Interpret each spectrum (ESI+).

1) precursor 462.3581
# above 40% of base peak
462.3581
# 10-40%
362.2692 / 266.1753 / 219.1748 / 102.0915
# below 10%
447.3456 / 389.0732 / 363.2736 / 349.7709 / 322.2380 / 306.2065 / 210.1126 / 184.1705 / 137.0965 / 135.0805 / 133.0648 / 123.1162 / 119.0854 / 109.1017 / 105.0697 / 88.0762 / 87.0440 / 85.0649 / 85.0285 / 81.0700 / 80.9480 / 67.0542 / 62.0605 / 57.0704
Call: C28H48NO4+; most likely C28H47NO4 as [M+H]+. No structure assigned. It comes off at 3.6 min.
Structure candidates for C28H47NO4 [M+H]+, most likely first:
0.18 CC(C)(C)c1cc(CCC(=O)OCCN2C(C)(C)CC(O)CC2(C)C)cc(C(C)(C)C)c1O (in silico)
0.06 CC(C)(C)c1cc(CCC(=O)OC2CC(C)(C)N(CCO)C(C)(C)C2)cc(C(C)(C)C)c1O
0.05 CCCCc1cc(CCC(=O)OCCN2C(C)(C)CC(O)CC2(C)C)cc(CCCC)c1O
0.71 other
Peak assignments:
462.3581 precursor
362.2692 C22H36NO3+
322.2380 C19H32NO3+
306.2065 C18H28NO3+
266.1753 C15H24NO3+
219.1748 C15H23O+
210.1126 C11H16NO3+
184.1705 C11H22NO+
135.0805 C9H11O+
133.0648 C9H9O+
123.1162 C9H15+
119.0854 C9H11+
102.0915 C5H12NO+
87.0440 C4H7O2+
85.0649 C5H9O+
81.0700 C6H9+
62.0605 C2H8NO+
57.0704 C4H9+

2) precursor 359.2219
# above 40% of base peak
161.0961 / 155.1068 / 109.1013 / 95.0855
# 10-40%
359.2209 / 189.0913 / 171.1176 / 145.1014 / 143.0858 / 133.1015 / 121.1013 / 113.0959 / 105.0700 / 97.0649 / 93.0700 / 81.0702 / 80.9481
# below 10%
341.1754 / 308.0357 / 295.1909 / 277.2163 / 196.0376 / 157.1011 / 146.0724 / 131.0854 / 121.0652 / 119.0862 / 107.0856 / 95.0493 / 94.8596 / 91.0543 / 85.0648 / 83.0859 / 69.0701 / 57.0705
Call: The ion is C22H31O4+. It comes off at 3.6 min.
Peak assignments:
359.2209 precursor
295.1909 C17H27O4+
277.2163 C18H29O2+
189.0913 C12H13O2+
171.1176 C13H15+
161.0961 C11H13O+
157.1011 C12H13+
155.1068 C9H15O2+
145.1014 C11H13+
143.0858 C11H11+
133.1015 C10H13+
131.0854 C10H11+
121.1013 C9H13+
121.0652 C8H9O+
119.0862 C9H11+
113.0959 C7H13O+
109.1013 C8H13+
107.0856 C8H11+
105.0700 C8H9+
97.0649 C6H9O+
95.0855 C7H11+
95.0493 C6H7O+
93.0700 C7H9+
91.0543 C7H7+
85.0648 C5H9O+
83.0859 C6H11+
81.0702 C6H9+
69.0701 C5H9+
57.0705 C4H9+

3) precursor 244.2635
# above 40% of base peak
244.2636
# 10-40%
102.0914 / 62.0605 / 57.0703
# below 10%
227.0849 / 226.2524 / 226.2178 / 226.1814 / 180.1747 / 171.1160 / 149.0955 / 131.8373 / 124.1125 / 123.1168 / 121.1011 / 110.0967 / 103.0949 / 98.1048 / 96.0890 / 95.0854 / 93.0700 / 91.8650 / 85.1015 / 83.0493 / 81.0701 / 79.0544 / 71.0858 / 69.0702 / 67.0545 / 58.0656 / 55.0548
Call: C15H34NO+; most likely C15H33NO as [M+H]+. No structure assigned. It comes off at 3.6 min.
Structure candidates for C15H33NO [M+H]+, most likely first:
0.42 2-(tridecan-2-ylamino)ethanol, CCCCCCCCCCCC(C)NCCO
0.06 1-(tridecan-2-ylamino)ethanol, CCCCCCCCCCCC(C)NC(C)O
0.52 other
Peak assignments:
244.2636 precursor
226.2524 C15H32N+
123.1168 C9H15+
102.0914 C5H12NO+
95.0854 C7H11+
85.1015 C6H13+
81.0701 C6H9+
71.0858 C5H11+
69.0702 C5H9+
67.0545 C5H7+
62.0605 C2H8NO+
58.0656 C3H8N+
57.0703 C4H9+
55.0548 C4H7+

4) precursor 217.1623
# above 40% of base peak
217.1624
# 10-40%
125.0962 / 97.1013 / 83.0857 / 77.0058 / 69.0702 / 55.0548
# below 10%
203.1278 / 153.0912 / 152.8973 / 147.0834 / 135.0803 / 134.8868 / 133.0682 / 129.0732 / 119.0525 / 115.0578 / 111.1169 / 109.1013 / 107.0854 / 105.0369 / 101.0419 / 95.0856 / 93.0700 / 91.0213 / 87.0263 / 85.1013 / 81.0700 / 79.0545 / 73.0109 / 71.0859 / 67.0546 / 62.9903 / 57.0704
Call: C12H25OS+; most likely C12H24OS as [M+H]+. No structure assigned. It comes off at 3.6 min.
Structure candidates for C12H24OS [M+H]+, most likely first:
0.10 CCCCCCCCCCCC=S=O (in silico)
0.90 other
Peak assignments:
217.1624 precursor
147.0834 C7H15OS+
133.0682 C6H13OS+
129.0732 C7H13S+
125.0962 C8H13O+
119.0525 C5H11OS+
115.0578 C6H11S+
111.1169 C8H15+
109.1013 C8H13+
107.0854 C8H11+
105.0369 C4H9OS+
101.0419 C5H9S+
97.1013 C7H13+
95.0856 C7H11+
91.0213 C3H7OS+
87.0263 C4H7S+
85.1013 C6H13+
83.0857 C6H11+
81.0700 C6H9+
77.0058 C2H5OS+
73.0109 C3H5S+
71.0859 C5H11+
69.0702 C5H9+
67.0546 C5H7+
62.9903 CH3OS+
57.0704 C4H9+
55.0548 C4H7+

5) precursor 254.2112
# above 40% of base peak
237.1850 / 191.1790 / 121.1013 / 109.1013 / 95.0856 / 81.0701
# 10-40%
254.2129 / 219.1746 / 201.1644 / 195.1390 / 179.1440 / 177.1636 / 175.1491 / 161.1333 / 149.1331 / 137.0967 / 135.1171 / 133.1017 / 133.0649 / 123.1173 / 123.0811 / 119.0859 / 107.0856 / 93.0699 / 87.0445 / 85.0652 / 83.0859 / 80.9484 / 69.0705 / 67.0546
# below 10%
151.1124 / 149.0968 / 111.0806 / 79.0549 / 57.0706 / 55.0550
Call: The ion is C15H28NO2+. It comes off at 3.7 min.
Peak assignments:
254.2129 precursor
237.1850 C15H25O2+
219.1746 C15H23O+
201.1644 C15H21+
195.1390 C12H19O2+
191.1790 C14H23+
179.1440 C12H19O+
177.1636 C13H21+
175.1491 C13H19+
161.1333 C12H17+
151.1124 C10H15O+
149.1331 C11H17+
137.0967 C9H13O+
135.1171 C10H15+
133.1017 C10H13+
133.0649 C9H9O+
123.1173 C9H15+
123.0811 C8H11O+
121.1013 C9H13+
119.0859 C9H11+
111.0806 C7H11O+
109.1013 C8H13+
107.0856 C8H11+
95.0856 C7H11+
93.0699 C7H9+
87.0445 C4H7O2+
85.0652 C5H9O+
83.0859 C6H11+
81.0701 C6H9+
79.0549 C6H7+
69.0705 C5H9+
67.0546 C5H7+
57.0706 C4H9+
55.0550 C4H7+

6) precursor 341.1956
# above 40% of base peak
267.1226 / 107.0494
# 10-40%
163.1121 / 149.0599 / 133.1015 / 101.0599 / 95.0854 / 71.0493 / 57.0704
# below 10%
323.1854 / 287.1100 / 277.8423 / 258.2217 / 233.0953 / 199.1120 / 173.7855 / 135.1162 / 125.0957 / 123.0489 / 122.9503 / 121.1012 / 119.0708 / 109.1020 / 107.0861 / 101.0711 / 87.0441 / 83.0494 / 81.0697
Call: The ion is C18H29O6+. Class: Benzene and substituted derivatives. It comes off at 3.7 min.
Peak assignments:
323.1854 C18H27O5+
267.1226 C14H19O5+
163.1121 C11H15O+
149.0599 C9H9O2+
135.1162 C10H15+
133.1015 C10H13+
125.0957 C8H13O+
121.1012 C9H13+
119.0708 C5H11O3+
109.1020 C8H13+
107.0861 C8H11+
107.0494 C7H7O+
101.0599 C5H9O2+
95.0854 C7H11+
87.0441 C4H7O2+
83.0494 C5H7O+
81.0697 C6H9+
71.0493 C4H7O+
57.0704 C4H9+

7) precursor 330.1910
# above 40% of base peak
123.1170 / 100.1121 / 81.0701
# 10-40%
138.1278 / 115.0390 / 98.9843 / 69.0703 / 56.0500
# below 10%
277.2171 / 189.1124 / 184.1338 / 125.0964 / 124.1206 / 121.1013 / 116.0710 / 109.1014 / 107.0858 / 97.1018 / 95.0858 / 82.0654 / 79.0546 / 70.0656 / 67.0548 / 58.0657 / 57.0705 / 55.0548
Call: C16H28NO6+; most likely C16H27NO6 as [M+H]+. No structure assigned. Class: Fatty Acyls. It comes off at 3.7 min.
Peak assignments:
189.1124 C9H17O4+
184.1338 C10H18NO2+
138.1278 C9H16N+
125.0964 C8H13O+
123.1170 C9H15+
121.1013 C9H13+
116.0710 C5H10NO2+
115.0390 C5H7O3+
109.1014 C8H13+
107.0858 C8H11+
100.1121 C6H14N+
97.1018 C7H13+
95.0858 C7H11+
82.0654 C5H8N+
81.0701 C6H9+
79.0546 C6H7+
69.0703 C5H9+
67.0548 C5H7+
58.0657 C3H8N+
57.0705 C4H9+
56.0500 C3H6N+
55.0548 C4H7+

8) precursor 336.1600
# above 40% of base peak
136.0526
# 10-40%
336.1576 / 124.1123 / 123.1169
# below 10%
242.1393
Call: Formula only (level 4): ion C21H22NO3+; adduct uncertain. It comes off at 3.8 min.
Peak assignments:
336.1576 precursor
136.0526 C8H8O2+•
124.1123 C8H14N+
123.1169 C9H15+

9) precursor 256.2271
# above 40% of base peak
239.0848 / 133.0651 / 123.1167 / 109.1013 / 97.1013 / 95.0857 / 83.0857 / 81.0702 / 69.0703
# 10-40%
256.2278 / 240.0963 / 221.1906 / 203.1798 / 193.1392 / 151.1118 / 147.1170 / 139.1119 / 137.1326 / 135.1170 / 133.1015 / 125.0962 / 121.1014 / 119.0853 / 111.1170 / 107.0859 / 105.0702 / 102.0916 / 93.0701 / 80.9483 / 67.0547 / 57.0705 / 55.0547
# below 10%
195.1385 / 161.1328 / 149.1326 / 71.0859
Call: The ion is C15H30NO2+. It comes off at 3.8 min.
Peak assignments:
256.2278 precursor
221.1906 C15H25O+
203.1798 C15H23+
161.1328 C12H17+
139.1119 C9H15O+
137.1326 C10H17+
135.1170 C10H15+
133.1015 C10H13+
125.0962 C8H13O+
123.1167 C9H15+
121.1014 C9H13+
119.0853 C9H11+
111.1170 C8H15+
109.1013 C8H13+
107.0859 C8H11+
105.0702 C8H9+
97.1013 C7H13+
95.0857 C7H11+
93.0701 C7H9+
83.0857 C6H11+
81.0702 C6H9+
71.0859 C5H11+
69.0703 C5H9+
67.0547 C5H7+
57.0705 C4H9+
55.0547 C4H7+

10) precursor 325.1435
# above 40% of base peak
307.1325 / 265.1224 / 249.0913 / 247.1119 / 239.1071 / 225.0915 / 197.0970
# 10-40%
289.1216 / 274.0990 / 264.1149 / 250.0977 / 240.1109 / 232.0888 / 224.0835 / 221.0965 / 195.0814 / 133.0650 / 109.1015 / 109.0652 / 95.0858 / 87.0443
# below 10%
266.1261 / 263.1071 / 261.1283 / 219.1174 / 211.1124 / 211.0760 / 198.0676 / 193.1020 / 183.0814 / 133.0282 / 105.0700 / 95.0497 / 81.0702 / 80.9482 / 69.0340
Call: The ion is C20H21O4+. It comes off at 3.8 min.
Peak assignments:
307.1325 C20H19O3+
289.1216 C20H17O2+
274.0990 C19H14O2+•
265.1224 C18H17O2+
264.1149 C18H16O2+•
263.1071 C18H15O2+
261.1283 C19H17O+
250.0977 C17H14O2+•
249.0913 C17H13O2+
247.1119 C18H15O+
239.1071 C16H15O2+
232.0888 C17H12O+•
225.0915 C15H13O2+
224.0835 C15H12O2+•
221.0965 C16H13O+
219.1174 C17H15+
211.1124 C15H15O+
211.0760 C14H11O2+
197.0970 C14H13O+
195.0814 C14H11O+
193.1020 C15H13+
183.0814 C13H11O+
133.0650 C9H9O+
133.0282 C8H5O2+
109.1015 C8H13+
109.0652 C7H9O+
105.0700 C8H9+
95.0858 C7H11+
95.0497 C6H7O+
87.0443 C4H7O2+
81.0702 C6H9+
69.0340 C4H5O+

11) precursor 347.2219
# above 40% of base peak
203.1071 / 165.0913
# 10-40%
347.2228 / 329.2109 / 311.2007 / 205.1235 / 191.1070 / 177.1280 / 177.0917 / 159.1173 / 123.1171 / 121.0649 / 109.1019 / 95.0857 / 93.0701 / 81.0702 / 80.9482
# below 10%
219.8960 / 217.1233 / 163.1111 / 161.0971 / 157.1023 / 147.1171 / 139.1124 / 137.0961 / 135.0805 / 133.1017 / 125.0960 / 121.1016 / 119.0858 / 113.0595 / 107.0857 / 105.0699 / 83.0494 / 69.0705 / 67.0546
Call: C21H31O4+; most likely C21H30O4 as [M+H]+. No structure assigned. It comes off at 3.8 min.
Structure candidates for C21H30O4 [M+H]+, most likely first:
0.13 Cc1c(C)c2c(c(C)c1O)C=CC(C)(CCCC(C)CCC(=O)O)O2 (in silico)
0.87 other
Peak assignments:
347.2228 precursor
329.2109 C21H29O3+
311.2007 C21H27O2+
217.1233 C14H17O2+
205.1235 C13H17O2+
203.1071 C13H15O2+
191.1070 C12H15O2+
177.1280 C12H17O+
177.0917 C11H13O2+
165.0913 C10H13O2+
163.1111 C11H15O+
161.0971 C11H13O+
159.1173 C12H15+
157.1023 C12H13+
147.1171 C11H15+
139.1124 C9H15O+
137.0961 C9H13O+
135.0805 C9H11O+
133.1017 C10H13+
125.0960 C8H13O+
123.1171 C9H15+
121.1016 C9H13+
121.0649 C8H9O+
119.0858 C9H11+
113.0595 C6H9O2+
109.1019 C8H13+
107.0857 C8H11+
105.0699 C8H9+
95.0857 C7H11+
93.0701 C7H9+
83.0494 C5H7O+
81.0702 C6H9+
69.0705 C5H9+
67.0546 C5H7+

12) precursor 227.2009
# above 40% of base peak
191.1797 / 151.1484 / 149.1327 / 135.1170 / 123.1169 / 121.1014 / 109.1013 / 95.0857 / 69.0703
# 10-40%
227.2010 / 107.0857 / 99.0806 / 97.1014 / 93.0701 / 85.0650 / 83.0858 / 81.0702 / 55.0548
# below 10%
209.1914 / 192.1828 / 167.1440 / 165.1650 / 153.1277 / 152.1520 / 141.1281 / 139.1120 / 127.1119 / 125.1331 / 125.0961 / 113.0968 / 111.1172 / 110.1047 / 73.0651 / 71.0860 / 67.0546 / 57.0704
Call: C14H27O2+; most likely C14H26O2 as [M+H]+. No structure assigned. It comes off at 3.9 min.
Peak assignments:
227.2010 precursor
209.1914 C14H25O+
191.1797 C14H23+
167.1440 C11H19O+
165.1650 C12H21+
153.1277 C10H17O+
151.1484 C11H19+
149.1327 C11H17+
139.1120 C9H15O+
127.1119 C8H15O+
125.0961 C8H13O+
123.1169 C9H15+
121.1014 C9H13+
113.0968 C7H13O+
111.1172 C8H15+
109.1013 C8H13+
107.0857 C8H11+
99.0806 C6H11O+
97.1014 C7H13+
95.0857 C7H11+
93.0701 C7H9+
85.0650 C5H9O+
83.0858 C6H11+
81.0702 C6H9+
73.0651 C4H9O+
71.0860 C5H11+
69.0703 C5H9+
67.0546 C5H7+
57.0704 C4H9+
55.0548 C4H7+

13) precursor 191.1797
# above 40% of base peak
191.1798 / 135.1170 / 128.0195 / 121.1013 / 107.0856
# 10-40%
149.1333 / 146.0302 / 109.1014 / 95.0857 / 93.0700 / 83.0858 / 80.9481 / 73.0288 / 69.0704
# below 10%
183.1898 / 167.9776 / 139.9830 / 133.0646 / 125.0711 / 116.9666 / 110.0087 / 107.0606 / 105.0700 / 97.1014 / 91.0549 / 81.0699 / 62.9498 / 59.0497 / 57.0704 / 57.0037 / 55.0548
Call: The ion is C14H23+. It comes off at 3.9 min.
Peak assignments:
191.1798 precursor
149.1333 C11H17+
135.1170 C10H15+
121.1013 C9H13+
109.1014 C8H13+
107.0856 C8H11+
105.0700 C8H9+
97.1014 C7H13+
95.0857 C7H11+
93.0700 C7H9+
91.0549 C7H7+
83.0858 C6H11+
81.0699 C6H9+
69.0704 C5H9+
57.0704 C4H9+
55.0548 C4H7+

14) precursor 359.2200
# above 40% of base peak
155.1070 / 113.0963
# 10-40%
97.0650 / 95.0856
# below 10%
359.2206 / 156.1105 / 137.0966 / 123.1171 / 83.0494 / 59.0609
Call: The ion is C22H31O4+. It comes off at 3.9 min.
Peak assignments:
359.2206 precursor
155.1070 C9H15O2+
137.0966 C9H13O+
123.1171 C9H15+
113.0963 C7H13O+
97.0650 C6H9O+
95.0856 C7H11+
83.0494 C5H7O+

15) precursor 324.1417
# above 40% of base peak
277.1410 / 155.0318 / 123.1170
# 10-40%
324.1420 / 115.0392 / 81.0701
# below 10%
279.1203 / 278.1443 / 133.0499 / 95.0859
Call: C14H23NNaO6+; most likely C14H23NO6 as [M+Na]+. No structure assigned. Class: Fatty Acyls. It comes off at 3.9 min.
Peak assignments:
324.1420 precursor
279.1203 C13H20NaO5+
155.0318 C5H8NaO4+
123.1170 C9H15+
115.0392 C5H7O3+
81.0701 C6H9+

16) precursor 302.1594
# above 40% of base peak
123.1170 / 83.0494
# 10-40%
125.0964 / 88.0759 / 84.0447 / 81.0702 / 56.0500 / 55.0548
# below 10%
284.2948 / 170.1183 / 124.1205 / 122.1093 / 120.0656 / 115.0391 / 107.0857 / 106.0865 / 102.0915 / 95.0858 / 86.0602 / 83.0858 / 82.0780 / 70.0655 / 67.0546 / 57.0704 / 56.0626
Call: The ion is C14H24NO6+. It comes off at 3.9 min.
Peak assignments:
125.0964 C8H13O+
123.1170 C9H15+
115.0391 C5H7O3+
107.0857 C8H11+
106.0865 C4H12NO2+
88.0759 C4H10NO+
86.0602 C4H8NO+
84.0447 C4H6NO+
83.0858 C6H11+
83.0494 C5H7O+
81.0702 C6H9+
70.0655 C4H8N+
57.0704 C4H9+
56.0500 C3H6N+
55.0548 C4H7+

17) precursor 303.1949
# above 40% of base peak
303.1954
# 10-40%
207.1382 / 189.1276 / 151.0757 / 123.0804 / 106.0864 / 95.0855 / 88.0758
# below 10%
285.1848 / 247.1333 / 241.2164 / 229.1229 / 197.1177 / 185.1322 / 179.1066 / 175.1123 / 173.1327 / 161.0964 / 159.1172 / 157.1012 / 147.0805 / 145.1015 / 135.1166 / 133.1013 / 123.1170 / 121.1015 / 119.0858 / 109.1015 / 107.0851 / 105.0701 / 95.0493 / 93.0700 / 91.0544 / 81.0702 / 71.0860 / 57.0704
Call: The ion is C19H27O3+. It comes off at 4.0 min.
Peak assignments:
303.1954 precursor
285.1848 C19H25O2+
247.1333 C15H19O3+
229.1229 C15H17O2+
207.1382 C13H19O2+
197.1177 C11H17O3+
189.1276 C13H17O+
185.1322 C14H17+
179.1066 C11H15O2+
175.1123 C12H15O+
173.1327 C13H17+
161.0964 C11H13O+
159.1172 C12H15+
157.1012 C12H13+
151.0757 C9H11O2+
147.0805 C10H11O+
145.1015 C11H13+
135.1166 C10H15+
133.1013 C10H13+
123.1170 C9H15+
123.0804 C8H11O+
121.1015 C9H13+
119.0858 C9H11+
109.1015 C8H13+
107.0851 C8H11+
105.0701 C8H9+
95.0855 C7H11+
95.0493 C6H7O+
93.0700 C7H9+
91.0544 C7H7+
81.0702 C6H9+
71.0860 C5H11+
57.0704 C4H9+

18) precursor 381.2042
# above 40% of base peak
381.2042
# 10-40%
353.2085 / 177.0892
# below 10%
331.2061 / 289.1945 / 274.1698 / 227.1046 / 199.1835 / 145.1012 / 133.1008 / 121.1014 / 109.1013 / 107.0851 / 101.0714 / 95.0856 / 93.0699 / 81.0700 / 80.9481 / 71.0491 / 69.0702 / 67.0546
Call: C22H30NaO4+; most likely C22H30O4 as [M+Na]+. No structure assigned. It comes off at 4.0 min.
Structure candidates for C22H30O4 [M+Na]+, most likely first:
0.07 CC(C=CC=C(C)C(=O)CC12OC1(C)CC(O)CC2(C)C)=CC=CC=O (in silico)
0.05 CC12CCC(C(C(=O)C(=O)C3C(=O)C4(C)CCC3C4(C)C)C1=O)C2(C)C
0.88 other
Peak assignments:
381.2042 precursor
353.2085 C21H30NaO3+
227.1046 C13H16NaO2+
177.0892 C9H14NaO2+
145.1012 C11H13+
133.1008 C10H13+
121.1014 C9H13+
109.1013 C8H13+
107.0851 C8H11+
95.0856 C7H11+
93.0699 C7H9+
81.0700 C6H9+
71.0491 C4H7O+
69.0702 C5H9+
67.0546 C5H7+

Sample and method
Source given for the study: environmental samples
Acquired on: Q Exactive
Preparation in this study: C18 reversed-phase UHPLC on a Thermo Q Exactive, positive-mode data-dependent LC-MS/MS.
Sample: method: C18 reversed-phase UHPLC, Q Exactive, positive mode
Project: EMP 500 Metabolomics
